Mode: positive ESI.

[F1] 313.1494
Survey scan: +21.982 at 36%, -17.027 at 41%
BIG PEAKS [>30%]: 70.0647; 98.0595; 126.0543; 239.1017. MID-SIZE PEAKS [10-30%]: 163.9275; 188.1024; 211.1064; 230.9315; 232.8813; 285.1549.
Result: C13H21N4O5+; most likely C13H20N4O5 as [M+H]+. No structure assigned. Likely class: Carboxylic acids and derivatives. RT = 7.4 min Energy setting: 35.
Structure candidates for C13H20N4O5 [M+H]+, most likely first: 20% NC(=O)CNC(=O)C1CC(O)CN1C(=O)C1CCCN1C=O (in silico); 80% something else
Peaks: 70.0647 = C4H8N+; 98.0595 = C5H8NO+; 126.0543 = C6H8NO2+; 188.1024 = C7H14N3O3+; 211.1064 = C10H15N2O3+; 239.1017 = C11H15N2O4+ (C2H6N2O lost); 285.1549 = C12H21N4O4+ (CO lost)

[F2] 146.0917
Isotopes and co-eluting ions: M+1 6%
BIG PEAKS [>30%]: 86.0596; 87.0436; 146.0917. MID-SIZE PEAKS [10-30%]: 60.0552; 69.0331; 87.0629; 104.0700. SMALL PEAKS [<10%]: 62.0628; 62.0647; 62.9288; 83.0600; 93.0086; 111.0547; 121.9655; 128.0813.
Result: C5H12N3O2+; most likely C5H11N3O2 as [M+H]+. No structure assigned. RT = 7.4 min Energy setting: 35.
Structure candidates for C5H11N3O2 [M+H]+, most likely first: 40% 4-guanidinobutanoic acid, NC(N)=NCCCC(=O)O; 9% 4-(hydrazinylmethylideneamino)butanoic acid, NN=CNCCCC(=O)O; 51% something else
Peaks: 69.0331 = C4H5O+ (CH7N3O lost); 86.0596 = C4H8NO+ (CH4N2O lost); 87.0436 = C4H7O2+ (CH5N3 lost); 104.0700 = C4H10NO2+ (CH2N2 lost); 111.0547 = C5H7N2O+ (H2O + NH3 lost); 128.0813 = C5H10N3O+ (H2O lost); 146.0917 = C5H12N3O2+ (precursor)

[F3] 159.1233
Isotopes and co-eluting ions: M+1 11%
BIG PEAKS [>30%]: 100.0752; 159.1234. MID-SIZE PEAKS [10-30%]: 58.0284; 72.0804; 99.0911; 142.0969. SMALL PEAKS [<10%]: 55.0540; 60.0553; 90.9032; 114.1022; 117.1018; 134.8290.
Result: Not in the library, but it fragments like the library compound (C=CC(=O)NCCCCN=C(N)N) offset by -26.0157 = -C2H2. Formula C6H14N4O, [M+H]+. Reads as C2H2 fewer. Treat the relationship as a lead only. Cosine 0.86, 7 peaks. RT = 7.4 min Energy setting: 35.
Peaks: 58.0284 = C2H4NO+; 72.0804 = C4H10N+ (C2H5N3O lost); 99.0911 = C5H11N2+ (CH4N2O lost); 100.0752 = C5H10NO+ (CH5N3 lost); 114.1022 = C5H12N3+ (CH3NO lost); 117.1018 = C5H13N2O+ (CH2N2 lost); 142.0969 = C6H12N3O+ (NH3 lost); 159.1234 = C6H15N4O+ (precursor)

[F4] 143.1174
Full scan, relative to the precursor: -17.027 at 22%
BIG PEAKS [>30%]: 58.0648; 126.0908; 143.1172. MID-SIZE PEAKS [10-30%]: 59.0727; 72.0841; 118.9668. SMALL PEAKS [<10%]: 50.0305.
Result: Composition C7H15N2O+; not identified further. RT = 7.5 min Energy setting: 35.
Peaks: 58.0648 = C3H8N+ (C4H7NO lost); 126.0908 = C7H12NO+ (NH3 lost); 143.1172 = C7H15N2O+ (precursor)

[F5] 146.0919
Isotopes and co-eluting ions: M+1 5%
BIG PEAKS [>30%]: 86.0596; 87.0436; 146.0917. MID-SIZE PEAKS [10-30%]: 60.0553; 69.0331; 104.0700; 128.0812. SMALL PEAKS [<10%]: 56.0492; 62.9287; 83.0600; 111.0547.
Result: 4-guanidinobutanoic acid, C5H11N3O2, [M+H]+, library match (level 2). SMILES NC(N)=NCCCC(=O)O No standard was run, so an isomer is possible. Compound class: Carboxylic acids and derivatives. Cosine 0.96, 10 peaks. RT = 7.6 min Energy setting: 35.
Peaks: 56.0492 = C3H6N+ (C2H6N2O2 lost); 69.0331 = C4H5O+ (CH7N3O lost); 83.0600 = C4H7N2+ (CH5NO2 lost); 86.0596 = C4H8NO+ (CH4N2O lost); 87.0436 = C4H7O2+ (CH5N3 lost); 104.0700 = C4H10NO2+ (CH2N2 lost); 111.0547 = C5H7N2O+ (H2O + NH3 lost); 128.0812 = C5H10N3O+ (H2O lost); 146.0917 = C5H12N3O2+ (precursor)

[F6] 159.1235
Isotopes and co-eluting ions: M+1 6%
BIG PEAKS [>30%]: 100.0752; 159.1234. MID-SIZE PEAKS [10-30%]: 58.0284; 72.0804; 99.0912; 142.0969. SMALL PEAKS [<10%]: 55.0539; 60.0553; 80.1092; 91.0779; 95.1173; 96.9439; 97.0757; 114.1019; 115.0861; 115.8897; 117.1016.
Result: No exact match. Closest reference: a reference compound, CCCCC(=O)NCCCCN=C(N)N ([M+H]+ 215.1866), shifted by -56.0626 (-C4H8). That gives C6H14N4O ([M+H]+). The scaffold is a hypothesis. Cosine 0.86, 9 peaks. RT = 7.6 min Energy setting: 35.
Peaks: 58.0284 = C2H4NO+; 72.0804 = C4H10N+ (C2H5N3O lost); 97.0757 = C5H9N2+ (CH6N2O lost); 99.0912 = C5H11N2+ (CH4N2O lost); 100.0752 = C5H10NO+ (CH5N3 lost); 114.1019 = C5H12N3+ (CH3NO lost); 115.0861 = C5H11N2O+ (CH4N2 lost); 117.1016 = C5H13N2O+ (CH2N2 lost); 142.0969 = C6H12N3O+ (NH3 lost); 159.1234 = C6H15N4O+ (precursor)

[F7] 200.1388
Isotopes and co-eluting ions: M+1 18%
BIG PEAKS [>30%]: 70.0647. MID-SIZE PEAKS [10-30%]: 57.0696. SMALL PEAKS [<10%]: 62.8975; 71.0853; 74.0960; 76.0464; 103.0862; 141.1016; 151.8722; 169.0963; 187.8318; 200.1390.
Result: C9H18N3O2+; most likely C9H17N3O2 as [M+H]+. No structure assigned. RT = 7.6 min Energy setting: 35.
Structure candidates for C9H17N3O2 [M+H]+, most likely first: 20% CNC(=O)C(C)NC(=O)C1CCCN1 (in silico); 80% something else
Peaks: 57.0696 = C4H9+; 70.0647 = C4H8N+; 103.0862 = C4H11N2O+ (C5H7NO lost); 141.1016 = C7H13N2O+ (C2H5NO lost); 169.0963 = C8H13N2O2+ (CH5N lost); 200.1390 = C9H18N3O2+ (precursor)

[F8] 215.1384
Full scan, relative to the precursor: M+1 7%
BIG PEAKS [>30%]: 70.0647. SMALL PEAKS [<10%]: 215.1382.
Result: Composition C10H19N2O3+; not identified further. Likely class: Carboxylic acids and derivatives. RT = 7.6 min Energy setting: 35.
Peaks: 70.0647 = C4H8N+; 215.1382 = C10H19N2O3+ (precursor)

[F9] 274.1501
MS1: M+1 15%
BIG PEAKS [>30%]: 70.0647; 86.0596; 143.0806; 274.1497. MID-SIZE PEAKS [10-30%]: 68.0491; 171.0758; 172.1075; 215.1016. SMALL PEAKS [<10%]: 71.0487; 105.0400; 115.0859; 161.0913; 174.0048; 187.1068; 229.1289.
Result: Ion formula probably C10H20N5O4+. RT = 7.6 min Energy setting: 35.
Peaks: 68.0491 = C4H6N+; 70.0647 = C4H8N+; 71.0487 = C4H7O+; 86.0596 = C4H8NO+; 115.0859 = C5H11N2O+; 143.0806 = C6H11N2O2+; 161.0913 = C6H13N2O3+; 171.0758 = C7H11N2O3+; 172.1075 = C7H14N3O2+; 187.1068 = C8H15N2O3+ (C2H5N3O lost); 215.1016 = C9H15N2O4+ (CH5N3 lost); 229.1289 = C9H17N4O3+ (CH3NO lost); 274.1497 = C10H20N5O4+ (precursor)

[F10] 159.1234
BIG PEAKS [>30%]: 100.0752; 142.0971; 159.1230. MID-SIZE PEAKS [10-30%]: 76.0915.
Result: C6H15N4O+; most likely C6H14N4O as [M+H]+. No structure assigned. RT = 7.6 min Energy setting: 35.
Structure candidates for C6H14N4O [M+H]+, most likely first: 18% 2-[(4S)-4-amino-5-oxopentyl]guanidine, N=C(N)NCCCC(N)C=O; 10% 5-(diaminomethylideneamino)pentanamide, N=C(N)NCCCCC(N)=O (in silico); 72% something else
Peaks: 100.0752 = C5H10NO+ (CH5N3 lost); 142.0971 = C6H12N3O+ (NH3 lost); 159.1230 = C6H15N4O+ (precursor)

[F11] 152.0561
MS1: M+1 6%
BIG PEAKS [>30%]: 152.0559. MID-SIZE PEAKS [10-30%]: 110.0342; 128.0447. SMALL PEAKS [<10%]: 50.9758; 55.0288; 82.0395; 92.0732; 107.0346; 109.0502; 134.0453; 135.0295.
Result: Composition C5H6N5O+; not identified further. Likely class: Imidazopyrimidines. RT = 7.6 min Energy setting: 35.
Peaks: 55.0288 = C2H3N2+ (C3H3N3O lost); 82.0395 = C3H4N3+ (C2H2N2O lost); 107.0346 = C4H3N4+ (CH3NO lost); 109.0502 = C4H5N4+ (HNCO lost); 110.0342 = C4H4N3O+ (CH2N2 lost); 134.0453 = C5H4N5+ (H2O lost); 135.0295 = C5H3N4O+ (NH3 lost); 152.0559 = C5H6N5O+ (precursor)

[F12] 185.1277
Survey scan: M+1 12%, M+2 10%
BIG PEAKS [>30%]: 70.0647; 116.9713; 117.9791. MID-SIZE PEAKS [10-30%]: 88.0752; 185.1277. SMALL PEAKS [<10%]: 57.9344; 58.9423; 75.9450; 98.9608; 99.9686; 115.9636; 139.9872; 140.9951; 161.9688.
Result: C9H17N2O2+; most likely C9H16N2O2 as [M+H]+. No structure assigned. Likely class: Carboxylic acids and derivatives. RT = 7.6 min Energy setting: 35.
Structure candidates for C9H16N2O2 [M+H]+, most likely first: 28% morpholin-4-yl(pyrrolidin-2-yl)methanone, O=C(C1CCCN1)N1CCOCC1; 72% something else
Peaks: 70.0647 = C4H8N+; 88.0752 = C4H10NO+ (C5H7NO lost); 185.1277 = C9H17N2O2+ (precursor)

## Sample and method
Source: Homo sapiens
Instrument: Obitrap ID-X Tribrid
Decomposition stage: Skeletonised
Time: 790 days post-mortem
Material: tibial bone
Clinical group: deceased body donor
Method: HILIC, positive ESI, metabolomics
Data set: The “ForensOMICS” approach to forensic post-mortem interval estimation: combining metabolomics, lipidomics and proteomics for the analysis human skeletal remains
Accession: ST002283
